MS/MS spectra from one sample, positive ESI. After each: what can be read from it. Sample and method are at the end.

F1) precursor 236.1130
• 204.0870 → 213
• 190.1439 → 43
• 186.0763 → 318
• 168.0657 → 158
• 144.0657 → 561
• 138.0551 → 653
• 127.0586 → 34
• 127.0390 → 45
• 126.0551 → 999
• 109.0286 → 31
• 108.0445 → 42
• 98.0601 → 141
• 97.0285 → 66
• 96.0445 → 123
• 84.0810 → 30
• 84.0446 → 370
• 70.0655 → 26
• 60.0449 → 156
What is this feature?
Composition C9H18NO6+; not identified further. Class: Organooxygen compounds. Confidence 1.00. Retention 0.3 min.
Peak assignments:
- 60.0449: C2H6NO+
- 84.0446: C4H6NO+
- 96.0445: C5H6NO+
- 97.0285: C5H5O2+
- 98.0601: C5H8NO+
- 108.0445: C6H6NO+
- 126.0551: C6H8NO2+
- 127.0390: C6H7O3+
- 138.0551: C7H8NO2+ loss of C2H10O4
- 144.0657: C6H10NO3+ loss of C3H8O3
- 168.0657: C8H10NO3+ loss of CH8O3
- 186.0763: C8H12NO4+ loss of CH6O2
- 204.0870: C8H14NO5+ loss of CH4O

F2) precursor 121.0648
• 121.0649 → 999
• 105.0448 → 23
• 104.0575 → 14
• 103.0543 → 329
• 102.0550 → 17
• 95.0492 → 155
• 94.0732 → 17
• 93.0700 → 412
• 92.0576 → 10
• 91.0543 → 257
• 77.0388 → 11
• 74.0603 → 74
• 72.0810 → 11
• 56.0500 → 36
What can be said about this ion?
Composition C8H9O+; not identified further. Confidence 1.00. Retention 0.3 min.
Peak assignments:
- 91.0543: C7H7+ loss of CH2O
- 93.0700: C7H9+ loss of CO
- 95.0492: C6H7O+ loss of C2H2
- 103.0543: C8H7+ loss of H2O
- 121.0649: C8H9O+ precursor

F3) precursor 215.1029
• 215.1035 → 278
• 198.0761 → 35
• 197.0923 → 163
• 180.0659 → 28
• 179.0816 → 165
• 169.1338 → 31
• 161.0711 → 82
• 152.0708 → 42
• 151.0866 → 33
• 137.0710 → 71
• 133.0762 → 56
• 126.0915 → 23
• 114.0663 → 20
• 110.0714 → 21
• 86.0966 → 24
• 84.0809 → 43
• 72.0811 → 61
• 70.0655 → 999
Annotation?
Likely formula C9H14N2O4 ([M+H]+, ion C9H15N2O4+). Confidence 0.83. Retention 0.3 min.
Peak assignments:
- 70.0655: C4H8N+
- 72.0811: C4H10N+
- 84.0809: C5H10N+
- 133.0762: C8H9N2+ loss of CH6O4
- 137.0710: C7H9N2O+ loss of C2H6O3
- 152.0708: C8H10NO2+ loss of CH5NO2
- 161.0711: C9H9N2O+ loss of 3 H2O
- 179.0816: C9H11N2O2+ loss of 2 H2O
- 197.0923: C9H13N2O3+ loss of H2O
- 215.1035: C9H15N2O4+ precursor

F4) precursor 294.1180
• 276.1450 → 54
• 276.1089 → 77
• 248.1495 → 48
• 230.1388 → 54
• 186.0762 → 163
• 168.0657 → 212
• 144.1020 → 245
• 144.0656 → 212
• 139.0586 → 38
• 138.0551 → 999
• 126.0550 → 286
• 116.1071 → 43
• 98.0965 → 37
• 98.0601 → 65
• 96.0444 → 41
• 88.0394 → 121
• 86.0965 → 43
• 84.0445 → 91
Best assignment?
Neutral formula C11H19NO8 ([M+H]+); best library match N-Acetylmuramic Acid, SMILES CC(=O)NC1C(O)OC(CO)C(O)C1OC(C)C(=O)O. Class: Organic oxygen compounds > Organooxygen compounds. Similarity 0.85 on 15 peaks. Retention 0.4 min.
Peak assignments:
- 84.0445: C4H6NO+
- 96.0444: C5H6NO+
- 98.0601: C5H8NO+
- 126.0550: C6H8NO2+
- 138.0551: C7H8NO2+
- 144.0656: C6H10NO3+
- 168.0657: C8H10NO3+
- 186.0762: C8H12NO4+
- 276.1089: C11H18NO7+ loss of H2O

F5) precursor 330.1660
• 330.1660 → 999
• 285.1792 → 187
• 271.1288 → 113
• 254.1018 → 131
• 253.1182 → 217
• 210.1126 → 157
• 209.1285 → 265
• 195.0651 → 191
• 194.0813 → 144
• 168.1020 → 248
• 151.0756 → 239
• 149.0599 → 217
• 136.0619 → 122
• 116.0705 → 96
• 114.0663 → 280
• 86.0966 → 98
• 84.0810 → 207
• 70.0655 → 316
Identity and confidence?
Best ion formula, uncertain: C14H24N3O6+. This ion alone may not settle the call. Confidence 0.73. Retention 0.4 min.
Peak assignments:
- 70.0655: C4H8N+
- 84.0810: C5H10N+
- 86.0966: C5H12N+
- 114.0663: C4H8N3O+
- 116.0705: C5H10NO2+
- 149.0599: C9H9O2+
- 151.0756: C9H11O2+
- 168.1020: C9H14NO2+
- 194.0813: C10H12NO3+
- 195.0651: C10H11O4+
- 209.1285: C11H17N2O2+
- 210.1126: C11H16NO3+
- 253.1182: C12H17N2O4+ loss of C2H7NO2
- 254.1018: C12H16NO5+ loss of C2H8N2O
- 271.1288: C12H19N2O5+ loss of C2H5NO
- 330.1660: C14H24N3O6+ precursor

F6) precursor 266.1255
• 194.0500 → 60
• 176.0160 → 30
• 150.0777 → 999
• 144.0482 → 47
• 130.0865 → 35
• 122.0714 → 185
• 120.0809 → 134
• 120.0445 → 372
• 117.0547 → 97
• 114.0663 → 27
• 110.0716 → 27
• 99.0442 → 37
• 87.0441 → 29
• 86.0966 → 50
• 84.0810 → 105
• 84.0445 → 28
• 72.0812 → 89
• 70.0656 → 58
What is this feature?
Likely formula C11H15N5O3 ([M+H]+, ion C11H16N5O3+). Class: Purine nucleosides. Confidence 0.96. Retention 0.5 min.
Peak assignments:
- 70.0656: C4H8N+
- 72.0812: C4H10N+
- 84.0810: C5H10N+
- 86.0966: C5H12N+
- 117.0547: C5H9O3+
- 120.0445: C7H6NO+
- 120.0809: C8H10N+
- 122.0714: C6H8N3+
- 150.0777: C6H8N5+

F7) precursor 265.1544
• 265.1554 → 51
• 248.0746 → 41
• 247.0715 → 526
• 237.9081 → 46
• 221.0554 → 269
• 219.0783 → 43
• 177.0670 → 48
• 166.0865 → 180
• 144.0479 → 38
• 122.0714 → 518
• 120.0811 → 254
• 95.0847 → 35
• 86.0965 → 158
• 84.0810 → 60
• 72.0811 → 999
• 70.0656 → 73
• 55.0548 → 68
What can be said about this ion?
Likely formula C14H20N2O3 ([M+H]+, ion C14H21N2O3+). Class: Carboxylic acids and derivatives. Confidence 0.96. Retention 1.9 min.
Possible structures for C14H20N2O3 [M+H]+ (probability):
- Valylphenylalanine, CC(C)C(N)C(=O)NC(Cc1ccccc1)C(=O)O 0.14
- not listed 0.86
Peak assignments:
- 55.0548: C4H7+
- 70.0656: C4H8N+
- 72.0811: C4H10N+
- 84.0810: C5H10N+
- 86.0965: C5H12N+
- 120.0811: C8H10N+
- 166.0865: C9H12NO2+ loss of C5H9NO
- 177.0670: C9H9N2O2+ loss of C5H12O
- 265.1554: C14H21N2O3+ precursor

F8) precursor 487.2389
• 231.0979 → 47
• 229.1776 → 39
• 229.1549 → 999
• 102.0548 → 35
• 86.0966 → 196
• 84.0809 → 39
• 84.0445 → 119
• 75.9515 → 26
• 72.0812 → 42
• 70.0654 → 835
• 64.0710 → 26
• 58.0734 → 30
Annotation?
Composition C21H35N4O9+; not identified further. Confidence 1.00. Retention 2.0 min.
Peak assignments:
- 70.0654: C4H8N+
- 72.0812: C4H10N+
- 84.0445: C4H6NO+
- 86.0966: C5H12N+
- 229.1549: C11H21N2O3+
- 231.0979: C9H15N2O5+

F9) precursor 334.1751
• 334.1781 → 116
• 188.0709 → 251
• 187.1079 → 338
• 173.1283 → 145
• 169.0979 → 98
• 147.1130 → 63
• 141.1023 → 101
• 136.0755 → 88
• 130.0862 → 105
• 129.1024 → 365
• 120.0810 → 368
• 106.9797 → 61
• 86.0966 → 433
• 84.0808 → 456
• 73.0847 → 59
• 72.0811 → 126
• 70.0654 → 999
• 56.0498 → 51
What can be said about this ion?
Likely formula C17H23N3O4 ([M+H]+, ion C17H24N3O4+). Confidence 0.97. Retention 2.1 min.
Possible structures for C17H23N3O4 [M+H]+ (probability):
- Pro-Ala-Phe, CC(NC(=O)C1CCCN1)C(=O)NC(Cc1ccccc1)C(=O)O 0.45
- Ala-Pro-Phe, CC(N)C(=O)N1CCCC1C(=O)NC(Cc1ccccc1)C(=O)O 0.11
- Ala-Phe-Pro, CC(N)C(=O)NC(Cc1ccccc1)C(=O)N1CCCC1C(=O)O 0.03
- not listed 0.41
Peak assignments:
- 56.0498: C3H6N+
- 70.0654: C4H8N+
- 72.0811: C4H10N+
- 84.0808: C5H10N+
- 86.0966: C5H12N+
- 120.0810: C8H10N+
- 129.1024: C6H13N2O+
- 130.0862: C6H12NO2+
- 136.0755: C8H10NO+
- 141.1023: C7H13N2O+
- 147.1130: C6H15N2O2+
- 169.0979: C8H13N2O2+
- 173.1283: C8H17N2O2+
- 187.1079: C8H15N2O3+
- 188.0709: C11H10NO2+
- 334.1781: C17H24N3O4+ precursor

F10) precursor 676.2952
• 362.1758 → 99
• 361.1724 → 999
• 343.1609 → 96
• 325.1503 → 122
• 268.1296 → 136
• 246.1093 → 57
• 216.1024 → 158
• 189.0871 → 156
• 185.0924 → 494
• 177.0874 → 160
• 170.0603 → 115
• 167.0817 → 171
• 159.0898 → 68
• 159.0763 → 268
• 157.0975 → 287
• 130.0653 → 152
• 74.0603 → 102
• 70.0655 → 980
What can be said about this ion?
Likely formula C30H41N7O11 ([M+H]+, ion C30H42N7O11+). Confidence 0.92. Retention 2.3 min.
Peak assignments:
- 70.0655: C4H8N+
- 74.0603: C3H8NO+
- 130.0653: C9H8N+
- 157.0975: C7H13N2O2+
- 159.0763: C6H11N2O3+
- 167.0817: C8H11N2O2+
- 170.0603: C11H8NO+
- 177.0874: C6H13N2O4+
- 185.0924: C8H13N2O3+
- 189.0871: C7H13N2O4+
- 216.1024: C13H14NO2+

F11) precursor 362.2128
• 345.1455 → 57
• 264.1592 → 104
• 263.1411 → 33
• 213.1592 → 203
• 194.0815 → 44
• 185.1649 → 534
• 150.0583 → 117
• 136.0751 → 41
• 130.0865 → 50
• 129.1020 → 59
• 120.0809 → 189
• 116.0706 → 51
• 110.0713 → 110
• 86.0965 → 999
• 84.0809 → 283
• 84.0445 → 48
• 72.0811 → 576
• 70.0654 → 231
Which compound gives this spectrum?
Likely formula C16H31N3O4S ([M+H]+, ion C16H32N3O4S+). Class: Polypeptides. Confidence 0.96. Retention 2.4 min.
Possible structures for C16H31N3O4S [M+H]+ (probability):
- Ile-Val-Met, CCC(C)C(N)C(=O)NC(C(=O)NC(CCSC)C(=O)O)C(C)C 0.19
- Leu-Val-Met, CSCCC(NC(=O)C(NC(=O)C(N)CC(C)C)C(C)C)C(=O)O 0.05
- Val-Ile-Met, CCC(C)C(NC(=O)C(N)C(C)C)C(=O)NC(CCSC)C(=O)O 0.04
- not listed 0.72
Peak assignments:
- 70.0654: C4H8N+
- 72.0811: C4H10N+
- 84.0445: C4H6NO+
- 84.0809: C5H10N+
- 86.0965: C5H12N+
- 110.0713: C5H8N3+
- 116.0706: C5H10NO2+
- 120.0809: C8H10N+
- 129.1020: C6H13N2O+
- 130.0865: C6H12NO2+
- 136.0751: C8H10NO+
- 150.0583: C5H12NO2S+
- 185.1649: C10H21N2O+
- 194.0815: C10H12NO3+
- 213.1592: C11H21N2O2+
- 264.1592: C15H22NO3+ loss of CH10N2OS

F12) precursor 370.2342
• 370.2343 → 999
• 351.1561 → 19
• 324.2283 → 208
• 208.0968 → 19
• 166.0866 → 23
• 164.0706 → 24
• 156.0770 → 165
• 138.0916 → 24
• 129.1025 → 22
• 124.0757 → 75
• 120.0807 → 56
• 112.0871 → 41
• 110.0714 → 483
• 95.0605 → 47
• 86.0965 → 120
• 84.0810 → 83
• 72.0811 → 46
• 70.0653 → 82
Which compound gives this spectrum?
Best ion formula, uncertain: C18H32N3O5+. Confidence 0.84. Retention 2.5 min.
Peak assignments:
- 70.0653: C4H8N+
- 72.0811: C4H10N+
- 84.0810: C5H10N+
- 86.0965: C5H12N+
- 95.0605: C5H7N2+
- 110.0714: C5H8N3+
- 112.0871: C5H10N3+
- 120.0807: C8H10N+
- 124.0757: C7H10NO+
- 129.1025: C6H13N2O+
- 138.0916: C8H12NO+
- 156.0770: C6H10N3O2+
- 164.0706: C9H10NO2+
- 166.0866: C9H12NO2+
- 324.2283: C17H30N3O3+ loss of CH2O2
- 370.2343: C18H32N3O5+ precursor

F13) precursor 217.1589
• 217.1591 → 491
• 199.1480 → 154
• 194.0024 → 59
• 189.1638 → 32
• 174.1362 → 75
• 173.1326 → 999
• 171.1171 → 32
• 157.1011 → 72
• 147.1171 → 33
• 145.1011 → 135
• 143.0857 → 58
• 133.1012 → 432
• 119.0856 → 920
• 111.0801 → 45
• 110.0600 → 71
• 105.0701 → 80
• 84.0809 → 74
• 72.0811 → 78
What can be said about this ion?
Composition C15H21O+; not identified further. Confidence 0.98. Retention 2.6 min.
Peak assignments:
- 105.0701: C8H9+
- 111.0801: C7H11O+
- 119.0856: C9H11+ loss of C6H10O
- 133.1012: C10H13+ loss of C5H8O
- 143.0857: C11H11+ loss of C4H10O
- 145.1011: C11H13+ loss of C4H8O
- 157.1011: C12H13+ loss of C3H8O
- 173.1326: C13H17+ loss of C2H4O
- 199.1480: C15H19+ loss of H2O
- 217.1591: C15H21O+ precursor

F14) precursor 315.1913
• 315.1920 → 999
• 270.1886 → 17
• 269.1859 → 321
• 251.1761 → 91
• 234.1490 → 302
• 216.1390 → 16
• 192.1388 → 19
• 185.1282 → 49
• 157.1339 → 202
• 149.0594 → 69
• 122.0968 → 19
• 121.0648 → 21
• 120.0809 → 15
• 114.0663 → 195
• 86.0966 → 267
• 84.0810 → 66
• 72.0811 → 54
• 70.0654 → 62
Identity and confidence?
Best ion formula, uncertain: C15H27N2O5+. Class: Carboxylic acids and derivatives. Confidence 0.70. Retention 2.6 min.
Peak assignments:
- 70.0654: C4H8N+
- 72.0811: C4H10N+
- 84.0810: C5H10N+
- 86.0966: C5H12N+
- 120.0809: C8H10N+
- 121.0648: C8H9O+
- 122.0968: C8H12N+
- 149.0594: C9H9O2+
- 157.1339: C8H17N2O+
- 185.1282: C9H17N2O2+
- 192.1388: C12H18NO+
- 216.1390: C14H18NO+ loss of CH9NO4
- 234.1490: C14H20NO2+ loss of CH7NO3
- 251.1761: C14H23N2O2+ loss of CH2O2 + H2O
- 269.1859: C14H25N2O3+ loss of CH2O2
- 315.1920: C15H27N2O5+ precursor

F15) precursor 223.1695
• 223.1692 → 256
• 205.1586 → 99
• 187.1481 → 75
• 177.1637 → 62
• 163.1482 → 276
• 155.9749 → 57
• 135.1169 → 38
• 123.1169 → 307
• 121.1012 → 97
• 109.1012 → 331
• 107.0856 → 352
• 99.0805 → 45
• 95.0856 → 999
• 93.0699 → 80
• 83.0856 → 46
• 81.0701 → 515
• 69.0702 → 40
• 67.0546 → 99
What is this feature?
Composition C14H23O2+; not identified further. Confidence 1.00. Retention 2.6 min.
Peak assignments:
- 67.0546: C5H7+
- 69.0702: C5H9+
- 81.0701: C6H9+
- 83.0856: C6H11+
- 93.0699: C7H9+
- 95.0856: C7H11+
- 99.0805: C6H11O+
- 107.0856: C8H11+
- 109.1012: C8H13+
- 121.1012: C9H13+
- 123.1169: C9H15+
- 163.1482: C12H19+ loss of C2H4O2
- 177.1637: C13H21+ loss of CH2O2
- 187.1481: C14H19+ loss of 2 H2O
- 205.1586: C14H21O+ loss of H2O
- 223.1692: C14H23O2+ precursor

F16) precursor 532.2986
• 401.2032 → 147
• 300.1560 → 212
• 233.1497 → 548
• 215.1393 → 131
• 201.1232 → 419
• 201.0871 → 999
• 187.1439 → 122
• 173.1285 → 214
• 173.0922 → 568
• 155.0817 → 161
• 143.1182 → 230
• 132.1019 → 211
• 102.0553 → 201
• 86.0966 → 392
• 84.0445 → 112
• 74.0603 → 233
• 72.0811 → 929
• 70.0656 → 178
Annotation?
Likely formula C23H41N5O9 ([M+H]+, ion C23H42N5O9+). Confidence 1.00. Retention 2.6 min.
Peak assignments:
- 70.0656: C4H8N+
- 72.0811: C4H10N+
- 74.0603: C3H8NO+
- 84.0445: C4H6NO+
- 86.0966: C5H12N+
- 102.0553: C4H8NO2+
- 132.1019: C6H14NO2+
- 143.1182: C7H15N2O+
- 155.0817: C7H11N2O2+
- 173.0922: C7H13N2O3+
- 173.1285: C8H17N2O2+
- 187.1439: C9H19N2O2+
- 201.0871: C8H13N2O4+
- 201.1232: C9H17N2O3+
- 215.1393: C10H19N2O3+
- 233.1497: C10H21N2O4+
- 300.1560: C13H22N3O5+
- 401.2032: C17H29N4O7+

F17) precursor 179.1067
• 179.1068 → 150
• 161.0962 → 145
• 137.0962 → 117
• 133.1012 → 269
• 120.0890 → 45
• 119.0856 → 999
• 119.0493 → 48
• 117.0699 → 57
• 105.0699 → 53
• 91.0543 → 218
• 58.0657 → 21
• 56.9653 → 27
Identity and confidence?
Composition C11H15O2+; not identified further. Confidence 1.00. Retention 2.7 min.
Peak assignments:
- 91.0543: C7H7+ loss of C4H8O2
- 105.0699: C8H9+ loss of C3H6O2
- 117.0699: C9H9+ loss of C2H6O2
- 119.0493: C8H7O+ loss of C3H8O
- 119.0856: C9H11+ loss of C2H4O2
- 133.1012: C10H13+ loss of CH2O2
- 137.0962: C9H13O+ loss of C2H2O
- 161.0962: C11H13O+ loss of H2O
- 179.1068: C11H15O2+ precursor

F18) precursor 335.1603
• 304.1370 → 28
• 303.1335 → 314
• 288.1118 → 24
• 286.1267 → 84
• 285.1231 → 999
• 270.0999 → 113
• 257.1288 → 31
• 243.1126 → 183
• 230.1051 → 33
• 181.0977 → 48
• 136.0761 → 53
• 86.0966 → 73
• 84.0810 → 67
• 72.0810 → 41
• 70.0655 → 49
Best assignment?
Likely formula C17H22N2O5 ([M+H]+, ion C17H23N2O5+). Confidence 0.73. Retention 2.7 min.
Peak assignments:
- 70.0655: C4H8N+
- 72.0810: C4H10N+
- 84.0810: C5H10N+
- 86.0966: C5H12N+
- 136.0761: C8H10NO+
- 181.0977: C9H13N2O2+
- 243.1126: C14H15N2O2+ loss of C3H8O3
- 270.0999: C15H14N2O3+•
- 285.1231: C16H17N2O3+ loss of CH6O2
- 303.1335: C16H19N2O4+ loss of CH4O

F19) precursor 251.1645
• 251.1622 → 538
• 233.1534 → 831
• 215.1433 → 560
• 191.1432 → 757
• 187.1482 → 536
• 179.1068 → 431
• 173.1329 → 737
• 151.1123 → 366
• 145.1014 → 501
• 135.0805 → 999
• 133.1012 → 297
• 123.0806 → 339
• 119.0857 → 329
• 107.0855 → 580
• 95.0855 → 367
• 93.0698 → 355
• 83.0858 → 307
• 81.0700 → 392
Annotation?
Level 3: C15H22O3 | [M+H]+ | 6,7-bis(hydroxymethyl)-4,9a-dimethyl-2,7,8,9-tetrahydro-1H-benzo[7]annulen-3-one or isomer | CC1=C2C=C(CO)C(CO)CCC2(C)CCC1=O. Retention 2.9 min.
Peak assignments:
- 81.0700: C6H9+
- 93.0698: C7H9+
- 95.0855: C7H11+
- 107.0855: C8H11+
- 119.0857: C9H11+
- 123.0806: C8H11O+
- 133.1012: C10H13+
- 135.0805: C9H11O+
- 145.1014: C11H13+
- 173.1329: C13H17+ loss of C2H6O3
- 187.1482: C14H19+ loss of CH2O2 + H2O
- 191.1432: C13H19O+ loss of C2H4O2
- 215.1433: C15H19O+ loss of 2 H2O
- 233.1534: C15H21O2+ loss of H2O
- 251.1622: C15H23O3+ precursor

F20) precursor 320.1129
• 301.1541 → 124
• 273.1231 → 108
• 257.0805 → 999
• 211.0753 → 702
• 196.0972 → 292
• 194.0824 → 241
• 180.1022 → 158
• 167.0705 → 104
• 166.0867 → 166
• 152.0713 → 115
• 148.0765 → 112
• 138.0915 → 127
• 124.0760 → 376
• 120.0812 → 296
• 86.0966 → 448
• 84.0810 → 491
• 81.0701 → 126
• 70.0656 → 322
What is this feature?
Composition C16H18NO6+; not identified further. Confidence 0.99. Retention 2.9 min.
Peak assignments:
- 81.0701: C6H9+
- 152.0713: C8H10NO2+
- 166.0867: C9H12NO2+
- 167.0705: C9H11O3+
- 180.1022: C10H14NO2+
- 196.0972: C10H14NO3+
- 211.0753: C14H11O2+
- 257.0805: C15H13O4+ loss of CH5NO2

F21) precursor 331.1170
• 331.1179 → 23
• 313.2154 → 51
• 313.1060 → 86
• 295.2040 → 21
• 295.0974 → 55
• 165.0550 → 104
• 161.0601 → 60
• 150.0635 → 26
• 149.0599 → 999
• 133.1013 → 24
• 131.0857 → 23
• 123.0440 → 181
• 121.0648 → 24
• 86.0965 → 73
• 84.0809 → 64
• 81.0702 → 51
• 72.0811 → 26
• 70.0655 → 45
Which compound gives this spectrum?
Likely formula C18H18O6 ([M+H]+, ion C18H19O6+). Confidence 0.96. Retention 2.9 min.
Possible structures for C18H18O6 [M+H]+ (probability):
- 3,4-bis[(3,4-dihydroxyphenyl)methyl]oxolan-2-one, O=C1OCC(Cc2ccc(O)c(O)c2)C1Cc1ccc(O)c(O)c1 0.13
- O=C1OCC(Cc2cc(O)cc(O)c2)C1Cc1cc(O)cc(O)c1 (in silico) 0.06
- not listed 0.81
Peak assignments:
- 81.0702: C6H9+
- 123.0440: C7H7O2+
- 149.0599: C9H9O2+
- 161.0601: C10H9O2+
- 165.0550: C9H9O3+
- 295.0974: C18H15O4+ loss of 2 H2O
- 313.1060: C18H17O5+ loss of H2O
- 331.1179: C18H19O6+ precursor

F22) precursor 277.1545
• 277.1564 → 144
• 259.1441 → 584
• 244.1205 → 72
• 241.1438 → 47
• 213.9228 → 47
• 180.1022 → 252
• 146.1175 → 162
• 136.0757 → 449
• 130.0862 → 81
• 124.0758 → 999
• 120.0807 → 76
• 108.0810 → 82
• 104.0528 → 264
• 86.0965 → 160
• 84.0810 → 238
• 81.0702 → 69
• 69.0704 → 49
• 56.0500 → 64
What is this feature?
Likely formula C15H20N2O3 ([M+H]+, ion C15H21N2O3+). Confidence 0.76. Retention 2.9 min.
Peak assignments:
- 56.0500: C3H6N+
- 69.0704: C5H9+
- 81.0702: C6H9+
- 84.0810: C5H10N+
- 86.0965: C5H12N+
- 108.0810: C7H10N+
- 120.0807: C8H10N+
- 124.0758: C7H10NO+
- 130.0862: C6H12NO2+
- 136.0757: C8H10NO+
- 146.1175: C7H16NO2+
- 180.1022: C10H14NO2+ loss of C5H7NO
- 259.1441: C15H19N2O2+ loss of H2O
- 277.1564: C15H21N2O3+ precursor

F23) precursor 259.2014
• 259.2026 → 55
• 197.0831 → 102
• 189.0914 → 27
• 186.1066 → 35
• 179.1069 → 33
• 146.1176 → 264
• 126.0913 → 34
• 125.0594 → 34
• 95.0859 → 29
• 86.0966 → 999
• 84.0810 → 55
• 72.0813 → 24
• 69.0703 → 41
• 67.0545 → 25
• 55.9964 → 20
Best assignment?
Likely formula C13H26N2O3 ([M+H]+, ion C13H27N2O3+). Class: Carboxylic acids and derivatives. Confidence 0.95. Retention 3.1 min.
Peak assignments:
- 69.0703: C5H9+
- 84.0810: C5H10N+
- 86.0966: C5H12N+
- 146.1176: C7H16NO2+
- 259.2026: C13H27N2O3+ precursor

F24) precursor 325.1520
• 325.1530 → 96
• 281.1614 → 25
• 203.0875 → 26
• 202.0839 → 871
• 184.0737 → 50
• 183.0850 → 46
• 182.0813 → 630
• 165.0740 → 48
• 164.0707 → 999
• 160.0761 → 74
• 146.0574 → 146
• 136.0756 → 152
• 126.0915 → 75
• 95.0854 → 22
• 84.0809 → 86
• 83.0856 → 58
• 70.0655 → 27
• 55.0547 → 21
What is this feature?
Composition C17H22N2NaO3+; not identified further. This ion alone may not settle the call. Confidence 0.95. Retention 3.2 min.
Peak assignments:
- 83.0856: C6H11+
- 84.0809: C5H10N+
- 126.0915: C7H12NO+
- 136.0756: C8H10NO+
- 146.0574: C7H9NNaO+
- 160.0761: C10H10NO+
- 164.0707: C9H10NO2+
- 182.0813: C9H12NO3+
- 184.0737: C10H11NNaO+
- 202.0839: C10H13NNaO2+
- 325.1530: C17H22N2NaO3+ precursor

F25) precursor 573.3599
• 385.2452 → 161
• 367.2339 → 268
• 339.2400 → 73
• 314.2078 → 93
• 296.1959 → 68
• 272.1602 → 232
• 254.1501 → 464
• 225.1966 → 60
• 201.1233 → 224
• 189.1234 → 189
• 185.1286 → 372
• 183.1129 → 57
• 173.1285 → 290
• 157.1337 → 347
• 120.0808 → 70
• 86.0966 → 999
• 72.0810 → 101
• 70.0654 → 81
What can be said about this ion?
Likely formula C26H48N6O8 ([M+H]+, ion C26H49N6O8+). Class: Polypeptides. Confidence 1.00. Retention 3.3 min.
Peak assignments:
- 70.0654: C4H8N+
- 72.0810: C4H10N+
- 86.0966: C5H12N+
- 120.0808: C8H10N+
- 157.1337: C8H17N2O+
- 173.1285: C8H17N2O2+
- 183.1129: C9H15N2O2+
- 185.1286: C9H17N2O2+
- 189.1234: C8H17N2O3+
- 201.1233: C9H17N2O3+
- 225.1966: C13H25N2O+
- 254.1501: C12H20N3O3+
- 272.1602: C12H22N3O4+
- 314.2078: C15H28N3O4+
- 339.2400: C17H31N4O3+
- 385.2452: C18H33N4O5+

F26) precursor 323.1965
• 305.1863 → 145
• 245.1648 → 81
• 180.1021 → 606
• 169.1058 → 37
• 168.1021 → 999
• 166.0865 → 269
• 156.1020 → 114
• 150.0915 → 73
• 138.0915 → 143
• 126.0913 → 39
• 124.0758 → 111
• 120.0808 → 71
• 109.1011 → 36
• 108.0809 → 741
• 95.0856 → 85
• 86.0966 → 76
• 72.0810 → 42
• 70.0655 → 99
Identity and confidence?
Best ion formula, uncertain: C17H27N2O4+. Confidence 0.64. Retention 3.4 min.
Peak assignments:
- 70.0655: C4H8N+
- 72.0810: C4H10N+
- 86.0966: C5H12N+
- 95.0856: C7H11+
- 108.0809: C7H10N+
- 120.0808: C8H10N+
- 124.0758: C7H10NO+
- 138.0915: C8H12NO+
- 150.0915: C9H12NO+
- 156.1020: C8H14NO2+
- 166.0865: C9H12NO2+
- 168.1021: C9H14NO2+
- 180.1021: C10H14NO2+
- 245.1648: C15H21N2O+ loss of C2H6O3
- 305.1863: C17H25N2O3+ loss of H2O

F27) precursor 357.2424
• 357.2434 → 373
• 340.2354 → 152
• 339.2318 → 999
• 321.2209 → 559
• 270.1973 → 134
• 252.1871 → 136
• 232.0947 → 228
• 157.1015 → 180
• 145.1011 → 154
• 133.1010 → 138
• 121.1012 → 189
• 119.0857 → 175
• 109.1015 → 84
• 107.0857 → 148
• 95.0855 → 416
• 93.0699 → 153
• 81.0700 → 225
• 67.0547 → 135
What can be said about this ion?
Composition C23H33O3+; not identified further. Confidence 0.99. Retention 3.8 min.
Possible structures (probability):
- CC12CCC(O)CC1CC(=O)C1C2CC(O)C2(C)C(CCCC(=O)O)CCC12 as [M+H-2H2O]+ 0.21
- CC(CC(=O)O)C1CCC2C3C(=O)CC4CC(O)CCC4(C)C3CC(O)C12C as [M+H-2H2O]+ 0.14
- Calcitroate, C=C1C(=CC=C2CCCC3(C)C2CCC3C(C)CC(=O)O)CC(O)CC1O as [M+H-H2O]+ 0.09
- Digitoxigenin, CC12CCC(O)CC1CCC1C2CCC2(C)C(C3=CC(=O)OC3)CCC12O as [M+H-H2O]+ 0.07
- not listed 0.49
Peak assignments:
- 67.0547: C5H7+
- 81.0700: C6H9+
- 93.0699: C7H9+
- 95.0855: C7H11+
- 107.0857: C8H11+
- 109.1015: C8H13+
- 119.0857: C9H11+
- 121.1012: C9H13+
- 133.1010: C10H13+
- 145.1011: C11H13+
- 157.1015: C12H13+
- 252.1871: C19H24+•
- 270.1973: C19H26O+•
- 321.2209: C23H29O+ loss of 2 H2O
- 339.2318: C23H31O2+ loss of H2O
- 357.2434: C23H33O3+ precursor

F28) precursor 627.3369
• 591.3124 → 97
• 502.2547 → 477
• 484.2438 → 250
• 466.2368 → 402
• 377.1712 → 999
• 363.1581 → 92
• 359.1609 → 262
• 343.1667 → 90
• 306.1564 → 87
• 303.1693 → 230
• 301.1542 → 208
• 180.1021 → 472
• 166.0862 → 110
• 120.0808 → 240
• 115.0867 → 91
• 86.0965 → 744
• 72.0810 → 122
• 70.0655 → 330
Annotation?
Likely formula C33H46N4O8 ([M+H]+, ion C33H47N4O8+). Confidence 0.92. Retention 3.9 min.
Peak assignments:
- 70.0655: C4H8N+
- 72.0810: C4H10N+
- 86.0965: C5H12N+
- 115.0867: C5H11N2O+
- 120.0808: C8H10N+
- 166.0862: C9H12NO2+
- 180.1021: C10H14NO2+
- 301.1542: C17H21N2O3+
- 303.1693: C17H23N2O3+
- 306.1564: C13H24NO7+
- 343.1667: C19H23N2O4+
- 359.1609: C19H23N2O5+
- 377.1712: C19H25N2O6+
- 466.2368: C31H32NO3+
- 484.2438: C26H34N3O6+
- 502.2547: C26H36N3O7+

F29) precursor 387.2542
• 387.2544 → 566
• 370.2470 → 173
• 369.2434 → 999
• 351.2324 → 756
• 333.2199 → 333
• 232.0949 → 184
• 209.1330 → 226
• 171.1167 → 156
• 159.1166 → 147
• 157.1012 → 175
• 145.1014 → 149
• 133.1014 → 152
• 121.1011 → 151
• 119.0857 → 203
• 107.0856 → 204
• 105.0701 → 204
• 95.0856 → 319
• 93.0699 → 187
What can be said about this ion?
Level 3: related to the [M+H-H2O]+ ion of Gitoxigenin, CC12CCC(O)CC1CCC1C2CCC2(C)C(C3=CC(=O)OC3)C(O)CC12O, with +CH2 (+14.0157 Da). 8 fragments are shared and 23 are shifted. Ion formula C24H35O4+. The link is tentative. Retention 4.0 min.
Peak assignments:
- 93.0699: C7H9+
- 95.0856: C7H11+
- 105.0701: C8H9+
- 107.0856: C8H11+
- 119.0857: C9H11+
- 121.1011: C9H13+
- 133.1014: C10H13+
- 145.1014: C11H13+
- 157.1012: C12H13+
- 159.1166: C12H15+
- 171.1167: C13H15+
- 209.1330: C16H17+
- 333.2199: C24H29O+ loss of 3 H2O
- 351.2324: C24H31O2+ loss of 2 H2O
- 369.2434: C24H33O3+ loss of H2O
- 387.2544: C24H35O4+ precursor
